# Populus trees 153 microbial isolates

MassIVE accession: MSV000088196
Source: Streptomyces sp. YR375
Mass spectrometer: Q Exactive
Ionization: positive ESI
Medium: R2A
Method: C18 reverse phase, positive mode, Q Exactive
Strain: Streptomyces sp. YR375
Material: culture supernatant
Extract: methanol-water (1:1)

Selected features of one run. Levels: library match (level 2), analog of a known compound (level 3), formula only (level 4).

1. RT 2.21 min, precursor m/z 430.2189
Mz 102.0551 Int 1277 = C4H8NO2+, Mz 115.0867 Int 624 = C5H11N2O+, Mz 116.0707 Int 3225 = C5H10NO2+, Mz 120.0808 Int 649 = C8H10N+, Mz 129.1023 Int 1251 = C6H13N2O+, Mz 130.0499 Int 1244 = C5H8NO3+, Mz 132.1019 Int 1366 = C6H14NO2+, Mz 169.0608 Int 1087 = C7H9N2O3+, Mz 184.0608 Int 655 = C8H10NO4+, Mz 187.1080 Int 634 = C8H15N2O3+, Mz 197.1284 Int 966 = C10H17N2O2+, Mz 201.0870 Int 664 = C8H13N2O4+, Mz 201.1234 Int 1011 = C9H17N2O3+, Mz 211.1442 Int 669 = C11H19N2O2+, Mz 212.0919 Int 595 = C10H14NO4+, Mz 215.1032 Int 798 = C9H15N2O4+, Mz 215.1393 Int 1226 = C10H19N2O3+, Mz 229.1544 Int 815 = C11H21N2O3+, Mz 243.1342 Int 1337 = C11H19N2O4+, Mz 252.1231 Int 1583 = C13H18NO4+, Mz 253.1185 Int 1106 = C12H17N2O4+, Mz 256.1182 Int 1494 = C12H18NO5+, Mz 269.1496 Int 917 = C13H21N2O4+, Mz 270.1336 Int 3413 = C13H20NO5+, Mz 271.1288 Int 2702 = C12H19N2O5+, Mz 281.1134 Int 1356 = C13H17N2O5+, Mz 284.1133 Int 731 = C13H18NO6+, Mz 298.1292 Int 1592 = C14H20NO6+, Mz 299.1241 Int 1100 = C13H19N2O6+, Mz 317.1340 Int 1503 = C13H21N2O7+, Mz 338.2072 Int 965 = C17H28N3O4+ (loss of C2H4O4), Mz 366.2026 Int 3479 = C18H28N3O5+ (loss of CH2O2 + H2O), Mz 384.2132 Int 9999 = C18H30N3O6+ (loss of CH2O2), Mz 385.2164 Int 1238, Mz 412.2105 Int 851, Mz 430.2193 Int 8193 = C19H32N3O8+ (precursor)
Interpretation: C19H32N3O8+; most likely C19H31N3O8 as [M+H]+. No structure assigned. Estimated probability 0.96.

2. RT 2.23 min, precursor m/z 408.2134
Mz 104.0530 Int 309, Mz 110.0713 Int 311, Mz 116.0707 Int 399, Mz 120.0808 Int 5756 = C8H10N+, Mz 129.1023 Int 1582 = C6H13N2O+, Mz 130.0863 Int 5141 = C6H12NO2+, Mz 147.1129 Int 9999 = C6H15N2O2+, Mz 148.0605 Int 312, Mz 148.1163 Int 338, Mz 156.0768 Int 213, Mz 166.0862 Int 255, Mz 180.0768 Int 712 = C8H10N3O2+, Mz 200.0919 Int 212, Mz 201.1232 Int 210, Mz 216.1020 Int 523 = C13H14NO2+, Mz 222.0760 Int 265, Mz 225.1235 Int 1985 = C11H17N2O3+, Mz 231.1493 Int 1920 = C14H19N2O+, Mz 233.1650 Int 1601 = C14H21N2O+, Mz 234.1126 Int 2549 = C13H16NO3+, Mz 235.1162 Int 217, Mz 243.1344 Int 444 = C11H19N2O4+, Mz 244.0968 Int 330, Mz 261.1596 Int 246, Mz 262.1075 Int 1000 = C14H16NO4+, Mz 277.1182 Int 222, Mz 294.1814 Int 5087 = C15H24N3O3+, Mz 295.1285 Int 500 = C14H19N2O5+, Mz 295.1849 Int 534, Mz 323.1965 Int 625 = C17H27N2O4+ (loss of C3H3NO2), Mz 324.1999 Int 294, Mz 327.1702 Int 400, Mz 372.1923 Int 423 = C20H26N3O4+ (loss of 2 H2O), Mz 390.2022 Int 1315 = C20H28N3O5+ (loss of H2O), Mz 391.2046 Int 213, Mz 408.2126 Int 1533 = C20H30N3O6+ (precursor)
Interpretation: C20H30N3O6+; most likely C20H29N3O6 as [M+H]+. No structure assigned. Estimated probability 0.96.

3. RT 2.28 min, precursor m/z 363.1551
Mz 102.0914 Int 177 = C5H12NO+, Mz 110.0713 Int 209, Mz 116.0707 Int 2148 = C5H10NO2+, Mz 117.0740 Int 182, Mz 120.0808 Int 1376 = C8H10N+, Mz 121.0841 Int 214, Mz 128.0706 Int 138, Mz 129.1025 Int 278 = C6H13N2O+, Mz 130.0863 Int 140, Mz 132.1020 Int 191 = C6H14NO2+, Mz 136.0757 Int 201 = C8H10NO+, Mz 154.0862 Int 160 = C8H12NO2+, Mz 165.0545 Int 134, Mz 165.1025 Int 171 = C9H13N2O+, Mz 166.0862 Int 131, Mz 185.1646 Int 137, Mz 187.1439 Int 156, Mz 201.1234 Int 2174 = C9H17N2O3+, Mz 202.1267 Int 216, Mz 208.0973 Int 422 = C11H14NO3+, Mz 217.1337 Int 161 = C13H17N2O+, Mz 219.1493 Int 1455 = C13H19N2O+, Mz 220.1533 Int 377, Mz 221.0922 Int 768 = C11H13N2O3+, Mz 221.1283 Int 346 = C12H17N2O2+, Mz 235.1079 Int 158, Mz 243.1344 Int 203 = C11H19N2O4+, Mz 244.1375 Int 149, Mz 247.1436 Int 423 = C14H19N2O2+, Mz 249.0871 Int 3957 = C12H13N2O4+, Mz 250.0909 Int 385, Mz 263.1027 Int 439 = C13H15N2O4+, Mz 263.1392 Int 345 = C14H19N2O3+, Mz 264.1422 Int 178, Mz 345.1447 Int 214 = C18H21N2O5+ (loss of H2O), Mz 363.1552 Int 9999 = C18H23N2O6+ (precursor)
Interpretation: Tentative composition C18H23N2O6+. Estimated probability 0.56.

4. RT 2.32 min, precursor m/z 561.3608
Mz 100.0393 Int 174 = C4H6NO2+, Mz 102.0913 Int 363 = C5H12NO+, Mz 119.1179 Int 267 = C5H15N2O+ (*N(O)CCCCCN), Mz 138.0913 Int 129 = C8H12NO+, Mz 144.1019 Int 347 = C7H14NO2+ (*CCCCCN(O)C(C)=O), Mz 154.0863 Int 293 = C8H12NO2+, Mz 165.1023 Int 477 = C9H13N2O+, Mz 166.0864 Int 206 = C9H12NO2+, Mz 183.1129 Int 554 = C9H15N2O2+, Mz 201.1234 Int 7079 = C9H17N2O3+, Mz 202.1269 Int 378, Mz 243.1340 Int 9999 = C11H19N2O4+ (*C(=O)CCC(=O)NCCCCCN(O)C(C)=O), Mz 244.1377 Int 634, Mz 283.1288 Int 207 = C13H19N2O5+, Mz 319.2341 Int 5331 = C14H31N4O4+ (*N(O)CCCCCNC(=O)CCC(=O)N(O)CCCCCN), Mz 320.2375 Int 526, Mz 361.2446 Int 804 = C16H33N4O5+, Mz 401.2396 Int 1130 = C18H33N4O6+, Mz 402.2431 Int 143, Mz 443.2501 Int 1243 = C20H35N4O7+, Mz 444.2534 Int 195, Mz 561.3610 Int 6943 = C25H49N6O8+ (precursor)
Interpretation: Level 2: deferoxamine | C25H48N6O8 | [M+H]+ | CC(=O)N(O)CCCCCNC(=O)CCC(=O)N(O)CCCCCNC(=O)CCC(=O)N(O)CCCCCN. Class: Organic acids and derivatives / Carboxylic acids and derivatives.

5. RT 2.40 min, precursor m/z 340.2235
Mz 100.0757 Int 173, Mz 132.1019 Int 202, Mz 153.1387 Int 8090 = C9H17N2+, Mz 154.1419 Int 377, Mz 167.1543 Int 105, Mz 181.0973 Int 261, Mz 181.1335 Int 7133 = C10H17N2O+, Mz 182.1370 Int 378, Mz 209.0924 Int 221, Mz 209.1285 Int 9999 = C11H17N2O2+, Mz 210.1319 Int 566, Mz 227.1391 Int 133, Mz 243.1704 Int 2146 = C12H23N2O3+ (loss of C5H7NO), Mz 244.1738 Int 130, Mz 340.2232 Int 2790 = C17H30N3O4+ (precursor)
Interpretation: C17H30N3O4+; most likely C17H29N3O4 as [M+H]+. No structure assigned. Estimated probability 0.98.

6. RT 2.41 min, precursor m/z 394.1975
Mz 102.0550 Int 762 = C4H8NO2+, Mz 115.0866 Int 125, Mz 116.0706 Int 211, Mz 120.0808 Int 1006 = C8H10N+, Mz 156.1022 Int 132, Mz 166.0864 Int 1610 = C9H12NO2+, Mz 183.1129 Int 827 = C9H15N2O2+, Mz 185.1649 Int 121, Mz 201.1234 Int 9999 = C9H17N2O3+, Mz 202.1270 Int 576, Mz 229.1185 Int 5141 = C10H17N2O4+, Mz 230.1219 Int 363, Mz 231.1130 Int 635 = C13H15N2O2+, Mz 235.1078 Int 555 = C12H15N2O3+, Mz 259.1079 Int 139, Mz 277.1185 Int 2715 = C14H17N2O4+, Mz 278.1222 Int 228, Mz 281.1133 Int 2051 = C13H17N2O5+, Mz 282.1170 Int 197, Mz 295.1289 Int 194, Mz 352.0958 Int 198, Mz 353.0983 Int 134, Mz 394.1966 Int 367 = C19H28N3O6+ (precursor)
Interpretation: Glu-Val-Phe, CC(C)C(NC(=O)C(N)CCC(=O)O)C(=O)NC(Cc1ccccc1)C(=O)O or a close isomer (C19H27N3O6, [M+H]+). Estimated probability 0.91.

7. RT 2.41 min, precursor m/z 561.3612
Mz 100.0393 Int 194 = C4H6NO2+, Mz 102.0913 Int 338 = C5H12NO+, Mz 119.1179 Int 244 = C5H15N2O+ (*N(O)CCCCCN), Mz 129.1023 Int 106, Mz 138.0915 Int 105 = C8H12NO+, Mz 144.1020 Int 333 = C7H14NO2+ (*CCCCCN(O)C(C)=O), Mz 154.0863 Int 254 = C8H12NO2+, Mz 165.1024 Int 466 = C9H13N2O+, Mz 166.0864 Int 214 = C9H12NO2+, Mz 183.1129 Int 585 = C9H15N2O2+, Mz 201.1234 Int 6996 = C9H17N2O3+, Mz 202.1271 Int 301, Mz 243.1341 Int 9999 = C11H19N2O4+ (*C(=O)CCC(=O)NCCCCCN(O)C(C)=O), Mz 244.1378 Int 702, Mz 283.1288 Int 241 = C13H19N2O5+, Mz 319.2342 Int 5190 = C14H31N4O4+ (*N(O)CCCCCNC(=O)CCC(=O)N(O)CCCCCN), Mz 320.2376 Int 519, Mz 361.2448 Int 714 = C16H33N4O5+, Mz 401.2397 Int 1030 = C18H33N4O6+, Mz 402.2433 Int 132, Mz 443.2502 Int 1221 = C20H35N4O7+, Mz 444.2531 Int 171, Mz 561.3611 Int 7065 = C25H49N6O8+ (precursor)
Interpretation: Putatively deferoxamine (C25H48N6O8, [M+H]+): CC(=O)N(O)CCCCCNC(=O)CCC(=O)N(O)CCCCCNC(=O)CCC(=O)N(O)CCCCCN. (Organic acids and derivatives > Carboxylic acids and derivatives)

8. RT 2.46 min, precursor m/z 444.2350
Mz 116.0707 Int 986 = C5H10NO2+, Mz 129.1023 Int 1305 = C6H13N2O+, Mz 130.0865 Int 536 = C6H12NO2+, Mz 147.1129 Int 648 = C6H15N2O2+, Mz 148.0605 Int 674 = C5H10NO4+, Mz 171.1493 Int 1848 = C9H19N2O+, Mz 185.0924 Int 785 = C8H13N2O3+, Mz 187.1079 Int 455 = C8H15N2O3+, Mz 199.1442 Int 939 = C10H19N2O2+, Mz 201.1234 Int 884 = C9H17N2O3+, Mz 213.0874 Int 403 = C9H13N2O4+, Mz 215.1029 Int 656 = C9H15N2O4+, Mz 215.1393 Int 410 = C10H19N2O3+, Mz 229.1186 Int 711 = C10H17N2O4+, Mz 229.1551 Int 675 = C11H21N2O3+, Mz 239.1391 Int 550 = C12H19N2O3+, Mz 243.1344 Int 517 = C11H19N2O4+, Mz 247.1289 Int 696 = C10H19N2O5+, Mz 249.1238 Int 442 = C13H17N2O3+, Mz 252.1234 Int 834 = C13H18NO4+, Mz 254.1392 Int 699 = C13H20NO4+, Mz 267.1341 Int 1553 = C13H19N2O4+, Mz 270.1338 Int 2406 = C13H20NO5+, Mz 285.1447 Int 2812 = C13H21N2O5+, Mz 286.1760 Int 458 = C13H24N3O4+, Mz 295.1291 Int 2627 = C14H19N2O5+, Mz 298.1286 Int 1244 = C14H20NO6+, Mz 313.1395 Int 1055 = C14H21N2O6+, Mz 331.1500 Int 1434 = C14H23N2O7+, Mz 352.2229 Int 466 = C18H30N3O4+ (loss of C2H4O4), Mz 354.2392 Int 985 = C18H32N3O4+ (loss of C2H2O4), Mz 380.2183 Int 1950 = C19H30N3O5+ (loss of CH2O2 + H2O), Mz 398.2289 Int 9838 = C19H32N3O6+ (loss of CH2O2), Mz 399.2321 Int 1178, Mz 426.2240 Int 543 = C20H32N3O7+ (loss of H2O), Mz 444.2346 Int 9999 = C20H34N3O8+ (precursor)
Interpretation: C20H34N3O8+; most likely C20H33N3O8 as [M+H]+. No structure assigned. Likely class: Carboxylic acids and derivatives. Estimated probability 0.90.

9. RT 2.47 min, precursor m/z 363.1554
Mz 102.0912 Int 72, Mz 110.0713 Int 135, Mz 116.0707 Int 424 = C5H10NO2+, Mz 120.0809 Int 280 = C8H10N+, Mz 129.1022 Int 95 = C6H13N2O+, Mz 132.1019 Int 79, Mz 144.1022 Int 53, Mz 166.0863 Int 108 = C9H12NO2+, Mz 170.0448 Int 59, Mz 201.1234 Int 174 = C9H17N2O3+, Mz 203.1022 Int 56, Mz 204.1135 Int 115, Mz 219.1495 Int 139 = C13H19N2O+, Mz 220.1526 Int 57, Mz 221.0923 Int 75, Mz 221.1289 Int 210 = C12H17N2O2+, Mz 231.0768 Int 310 = C12H11N2O3+, Mz 232.1085 Int 65, Mz 235.1078 Int 81, Mz 243.1337 Int 64, Mz 247.1447 Int 56, Mz 249.0871 Int 385 = C12H13N2O4+, Mz 249.1233 Int 177 = C13H17N2O3+, Mz 263.1028 Int 290 = C13H15N2O4+, Mz 273.1349 Int 132, Mz 277.1185 Int 432 = C14H17N2O4+ (loss of C4H6O2), Mz 278.1220 Int 56, Mz 289.1188 Int 122 = C15H17N2O4+ (loss of C3H6O2), Mz 321.1479 Int 66, Mz 322.1412 Int 108, Mz 327.1342 Int 86, Mz 345.1447 Int 2356 = C18H21N2O5+ (loss of H2O), Mz 346.1483 Int 265, Mz 363.1553 Int 9999 = C18H23N2O6+ (precursor)
Interpretation: Tentative composition C18H23N2O6+. Estimated probability 0.68.

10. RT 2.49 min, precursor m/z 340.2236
Mz 100.0757 Int 158, Mz 116.0707 Int 107, Mz 132.1020 Int 883 = C6H14NO2+, Mz 144.1021 Int 116, Mz 153.1388 Int 8656 = C9H17N2+, Mz 154.1420 Int 361, Mz 166.0865 Int 131, Mz 167.1544 Int 470 = C10H19N2+, Mz 168.1577 Int 518, Mz 181.0974 Int 1124 = C9H13N2O2+, Mz 181.1336 Int 7626 = C10H17N2O+, Mz 182.1370 Int 401, Mz 195.1492 Int 353, Mz 196.1527 Int 559, Mz 197.1287 Int 105, Mz 209.0923 Int 1069 = C10H13N2O3+, Mz 209.1286 Int 9999 = C11H17N2O2+, Mz 210.1320 Int 532, Mz 223.1443 Int 299, Mz 224.1477 Int 536, Mz 225.1498 Int 115, Mz 229.1547 Int 122, Mz 243.1705 Int 2112 = C12H23N2O3+ (loss of C5H7NO), Mz 244.1742 Int 182, Mz 260.0922 Int 195, Mz 295.1658 Int 199, Mz 323.1601 Int 126, Mz 340.2234 Int 2073 = C17H30N3O4+ (precursor)
Interpretation: C17H30N3O4+; most likely C17H29N3O4 as [M+H]+. No structure assigned. Estimated probability 0.98.

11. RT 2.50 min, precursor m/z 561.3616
Mz 102.0550 Int 272, Mz 102.0914 Int 386 = C5H12NO+, Mz 110.0714 Int 183, Mz 116.0708 Int 271, Mz 119.1180 Int 265 = C5H15N2O+ (*N(O)CCCCCN), Mz 120.0808 Int 148, Mz 129.1024 Int 330, Mz 132.1020 Int 171, Mz 144.1020 Int 445 = C7H14NO2+ (*CCCCCN(O)C(C)=O), Mz 147.0764 Int 144, Mz 154.0864 Int 303 = C8H12NO2+, Mz 159.0917 Int 284, Mz 165.1024 Int 618 = C9H13N2O+, Mz 166.0863 Int 221 = C9H12NO2+, Mz 172.0604 Int 336, Mz 183.1130 Int 635 = C9H15N2O2+, Mz 187.1079 Int 173, Mz 189.0872 Int 146, Mz 201.1235 Int 6801 = C9H17N2O3+, Mz 202.1270 Int 353, Mz 229.1184 Int 179, Mz 243.1342 Int 9999 = C11H19N2O4+ (*C(=O)CCC(=O)NCCCCCN(O)C(C)=O), Mz 244.1379 Int 845, Mz 245.1132 Int 184, Mz 259.0928 Int 251, Mz 283.1288 Int 285 = C13H19N2O5+, Mz 301.1039 Int 162, Mz 319.2343 Int 5131 = C14H31N4O4+ (*N(O)CCCCCNC(=O)CCC(=O)N(O)CCCCCN), Mz 320.2379 Int 480, Mz 361.2448 Int 746 = C16H33N4O5+, Mz 401.2400 Int 1161 = C18H33N4O6+, Mz 402.2429 Int 173, Mz 443.2503 Int 1224 = C20H35N4O7+, Mz 444.2527 Int 179, Mz 518.3102 Int 213, Mz 561.3613 Int 6210 = C25H49N6O8+ (precursor)
Interpretation: deferoxamine, C25H48N6O8, [M+H]+, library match (level 2). SMILES CC(=O)N(O)CCCCCNC(=O)CCC(=O)N(O)CCCCCNC(=O)CCC(=O)N(O)CCCCCN

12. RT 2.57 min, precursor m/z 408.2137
Mz 110.0713 Int 231, Mz 116.0707 Int 218, Mz 120.0808 Int 5600 = C8H10N+, Mz 128.1070 Int 787 = C7H14NO+, Mz 129.1023 Int 1047 = C6H13N2O+, Mz 130.0863 Int 5024 = C6H12NO2+, Mz 133.0317 Int 290, Mz 147.1129 Int 9999 = C6H15N2O2+, Mz 148.1161 Int 456, Mz 166.0863 Int 236, Mz 199.1803 Int 280, Mz 201.1232 Int 254, Mz 216.1023 Int 242, Mz 225.1235 Int 1081 = C11H17N2O3+, Mz 231.1494 Int 1990 = C14H19N2O+, Mz 232.0971 Int 546 = C13H14NO3+, Mz 232.1524 Int 233, Mz 233.1008 Int 235, Mz 234.1127 Int 2751 = C13H16NO3+, Mz 243.1340 Int 345, Mz 244.0968 Int 475 = C14H14NO3+, Mz 252.1231 Int 483 = C13H18NO4+, Mz 260.0917 Int 241, Mz 262.1077 Int 641 = C14H16NO4+, Mz 270.1334 Int 360, Mz 277.1177 Int 410 = C14H17N2O4+, Mz 287.1965 Int 295, Mz 294.1814 Int 4536 = C15H24N3O3+, Mz 295.1847 Int 456, Mz 327.1707 Int 473 = C19H23N2O3+ (loss of CH7NO3), Mz 372.1651 Int 924, Mz 372.1910 Int 419 = C20H26N3O4+ (loss of 2 H2O), Mz 373.1689 Int 537, Mz 390.2027 Int 1454 = C20H28N3O5+ (loss of H2O), Mz 391.2061 Int 288, Mz 408.2128 Int 2223 = C20H30N3O6+ (precursor)
Interpretation: C20H30N3O6+; most likely C20H29N3O6 as [M+H]+. No structure assigned. Estimated probability 0.97.

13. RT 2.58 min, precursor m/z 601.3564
Mz 100.0393 Int 420 = C4H6NO2+, Mz 102.0913 Int 253 = C5H12NO+, Mz 137.1073 Int 129, Mz 138.0914 Int 189 = C8H12NO+, Mz 154.0863 Int 525 = C8H12NO2+, Mz 165.1023 Int 621 = C9H13N2O+, Mz 166.0863 Int 349 = C9H12NO2+, Mz 183.1129 Int 602 = C9H15N2O2+, Mz 201.1233 Int 9999 = C9H17N2O3+, Mz 202.1268 Int 478, Mz 219.1341 Int 108 = C9H19N2O4+, Mz 283.1288 Int 1130 = C13H19N2O5+, Mz 301.1395 Int 122 = C13H21N2O6+, Mz 319.2340 Int 276 = C14H31N4O4+, Mz 401.2396 Int 6371 = C18H33N4O6+, Mz 402.2429 Int 715, Mz 483.2449 Int 187 = C22H35N4O8+, Mz 601.3560 Int 463 = C27H49N6O9+ (precursor)
Interpretation: Neutral formula C27H48N6O9 ([M+H]+); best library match deferrioxamine E, SMILES O=C1CCC(=O)N(O)CCCCCNC(=O)CCC(=O)N(O)CCCCCNC(=O)CCC(=O)N(O)CCCCCN1.

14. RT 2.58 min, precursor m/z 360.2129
Mz 116.0706 Int 438 = C5H10NO2+, Mz 120.0808 Int 162, Mz 132.1020 Int 1209 = C6H14NO2+, Mz 141.1023 Int 191, Mz 155.1178 Int 100, Mz 156.1021 Int 275, Mz 157.1337 Int 276, Mz 166.0865 Int 105, Mz 183.1129 Int 1716 = C9H15N2O2+, Mz 184.0973 Int 125, Mz 187.1079 Int 121, Mz 188.0708 Int 209, Mz 197.1283 Int 132, Mz 199.1806 Int 107, Mz 200.1282 Int 202, Mz 200.1393 Int 155, Mz 201.1234 Int 9999 = C9H17N2O3+, Mz 202.1269 Int 484, Mz 205.0972 Int 157, Mz 212.0918 Int 322, Mz 215.1392 Int 437 = C10H19N2O3+, Mz 217.1337 Int 1238 = C13H17N2O+, Mz 218.1372 Int 104, Mz 229.1184 Int 3711 = C10H17N2O4+, Mz 230.1222 Int 196, Mz 243.1339 Int 104, Mz 245.1286 Int 420 = C14H17N2O2+, Mz 247.1289 Int 2308 = C10H19N2O5+, Mz 248.1327 Int 142, Mz 262.1188 Int 148, Mz 263.1392 Int 965 = C14H19N2O3+ (loss of C2H11NO3), Mz 279.1340 Int 109
Interpretation: C16H30N3O6+; most likely C16H29N3O6 as [M+H]+. No structure assigned. Estimated probability 0.98.

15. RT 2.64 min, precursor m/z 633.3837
Mz 100.0393 Int 363, Mz 102.0914 Int 370, Mz 110.0711 Int 199, Mz 115.0389 Int 1378 = C5H7O3+, Mz 116.0708 Int 364, Mz 119.1176 Int 290, Mz 120.0807 Int 318, Mz 129.1023 Int 385, Mz 138.0911 Int 277, Mz 154.0860 Int 321, Mz 165.1023 Int 809 = C9H13N2O+, Mz 166.0863 Int 403 = C9H12NO2+, Mz 183.1129 Int 937 = C9H15N2O2+, Mz 201.1234 Int 8051 = C9H17N2O3+, Mz 202.1268 Int 372, Mz 215.1391 Int 275, Mz 216.1229 Int 233, Mz 227.1392 Int 279, Mz 233.1496 Int 543 = C10H21N2O4+, Mz 243.1341 Int 951 = C11H19N2O4+, Mz 245.1134 Int 173, Mz 245.1284 Int 217, Mz 283.1289 Int 1556 = C13H19N2O5+, Mz 301.1392 Int 181, Mz 315.1551 Int 9999 = C14H23N2O6+, Mz 316.1588 Int 810, Mz 319.2342 Int 5991 = C14H31N4O4+, Mz 320.2373 Int 611, Mz 391.2553 Int 255, Mz 401.2396 Int 1811, Mz 402.2439 Int 196, Mz 433.2659 Int 1362 = C19H37N4O7+, Mz 434.2687 Int 201, Mz 515.2714 Int 999 = C23H39N4O9+, Mz 516.2751 Int 232, Mz 633.3828 Int 7685 = C28H53N6O10+ (precursor)
Interpretation: C28H53N6O10+; most likely C28H52N6O10 as [M+H]+. No structure assigned. Estimated probability 0.98.

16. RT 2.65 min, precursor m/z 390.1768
Mz 103.0390 Int 1555 = C4H7O3+, Mz 116.0706 Int 319, Mz 132.1020 Int 1104 = C6H14NO2+, Mz 139.0390 Int 1476 = C7H7O3+, Mz 140.0706 Int 415 = C7H10NO2+, Mz 157.0497 Int 466 = C7H9O4+, Mz 166.0500 Int 498 = C8H8NO3+, Mz 167.0340 Int 1100 = C8H7O4+, Mz 169.0860 Int 422 = C9H13O3+, Mz 184.0606 Int 568 = C8H10NO4+, Mz 188.1282 Int 1691 = C9H18NO3+, Mz 197.0809 Int 335, Mz 198.1126 Int 312, Mz 206.1176 Int 843 = C12H16NO2+, Mz 208.1333 Int 2961 = C12H18NO2+, Mz 212.0918 Int 812 = C10H14NO4+, Mz 213.0760 Int 457 = C10H13O5+, Mz 231.1342 Int 455, Mz 234.1126 Int 1732, Mz 241.0711 Int 348, Mz 252.1231 Int 9999 = C13H18NO4+, Mz 253.1268 Int 670, Mz 254.1385 Int 384, Mz 259.0812 Int 520 = C11H15O7+, Mz 270.1336 Int 2654 = C13H20NO5+, Mz 280.1181 Int 796 = C14H18NO5+, Mz 280.1542 Int 399, Mz 298.1287 Int 723 = C14H20NO6+ (loss of C3H8O3), Mz 308.1492 Int 597 = C16H22NO5+ (loss of CH6O4), Mz 310.1646 Int 344, Mz 326.1599 Int 1322 = C16H24NO6+ (loss of CH2O2 + H2O), Mz 328.1756 Int 1044 = C16H26NO6+ (loss of CH2O3), Mz 336.1443 Int 356, Mz 354.1548 Int 2253 = C17H24NO7+ (loss of 2 H2O), Mz 372.1656 Int 5429 = C17H26NO8+ (loss of H2O), Mz 373.1685 Int 522
Interpretation: C17H28NO9+; most likely C17H27NO9 as [M+H]+. No structure assigned. Likely class: Carboxylic acids and derivatives. Estimated probability 0.97.

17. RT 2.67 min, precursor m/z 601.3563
Mz 100.0394 Int 363 = C4H6NO2+, Mz 102.0914 Int 271 = C5H12NO+, Mz 116.0707 Int 156, Mz 122.0964 Int 101, Mz 129.1023 Int 252, Mz 137.1074 Int 141, Mz 138.0914 Int 180 = C8H12NO+, Mz 148.0606 Int 103, Mz 154.0863 Int 510 = C8H12NO2+, Mz 165.1024 Int 632 = C9H13N2O+, Mz 166.0864 Int 382 = C9H12NO2+, Mz 168.1020 Int 126 = C9H14NO2+, Mz 183.1129 Int 716 = C9H15N2O2+, Mz 184.0967 Int 171 = C9H14NO3+, Mz 201.1234 Int 9999 = C9H17N2O3+, Mz 202.1271 Int 479, Mz 211.1443 Int 116, Mz 219.1341 Int 152 = C9H19N2O4+, Mz 229.1194 Int 130, Mz 229.1546 Int 140, Mz 243.1340 Int 132, Mz 245.1134 Int 212, Mz 283.1290 Int 1055 = C13H19N2O5+, Mz 301.1398 Int 142, Mz 319.2339 Int 247 = C14H31N4O4+, Mz 401.2397 Int 6069 = C18H33N4O6+, Mz 402.2431 Int 724, Mz 483.2450 Int 191, Mz 601.3569 Int 502 = C27H49N6O9+ (precursor)
Interpretation: [M+H]+ of deferrioxamine E (C27H48N6O9); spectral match. O=C1CCC(=O)N(O)CCCCCNC(=O)CCC(=O)N(O)CCCCCNC(=O)CCC(=O)N(O)CCCCCN1

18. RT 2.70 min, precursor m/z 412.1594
Mz 102.0914 Int 168, Mz 103.0391 Int 562 = C4H7O3+, Mz 103.0543 Int 239, Mz 116.0706 Int 447 = C5H10NO2+, Mz 120.0808 Int 9999 = C8H10N+, Mz 121.0842 Int 475, Mz 129.1023 Int 167, Mz 155.0339 Int 902 = C7H7O4+, Mz 166.0862 Int 389, Mz 173.0447 Int 467 = C7H9O5+, Mz 201.1236 Int 403, Mz 213.1237 Int 169, Mz 222.1126 Int 1052 = C12H16NO3+, Mz 228.1025 Int 203, Mz 228.1206 Int 602, Mz 229.0708 Int 634 = C10H13O6+, Mz 229.1550 Int 522, Mz 230.1590 Int 205, Mz 240.1234 Int 252, Mz 247.0814 Int 342, Mz 256.0969 Int 3972, Mz 257.1003 Int 339, Mz 274.1074 Int 2412 = C15H16NO4+, Mz 275.1106 Int 183, Mz 284.0917 Int 878 = C16H14NO4+, Mz 292.1181 Int 275, Mz 299.0739 Int 688, Mz 302.1023 Int 969 = C16H16NO5+, Mz 330.1330 Int 205, Mz 348.1440 Int 385, Mz 358.1287 Int 318, Mz 376.1394 Int 1238 = C19H22NO7+ (loss of 2 H2O), Mz 377.1423 Int 160, Mz 394.1497 Int 4030 = C19H24NO8+ (loss of H2O), Mz 395.1532 Int 446, Mz 412.1579 Int 3903 = C19H26NO9+ (precursor)
Interpretation: C19H26NO9+; most likely C19H25NO9 as [M+H]+. No structure assigned. Estimated probability 0.91.
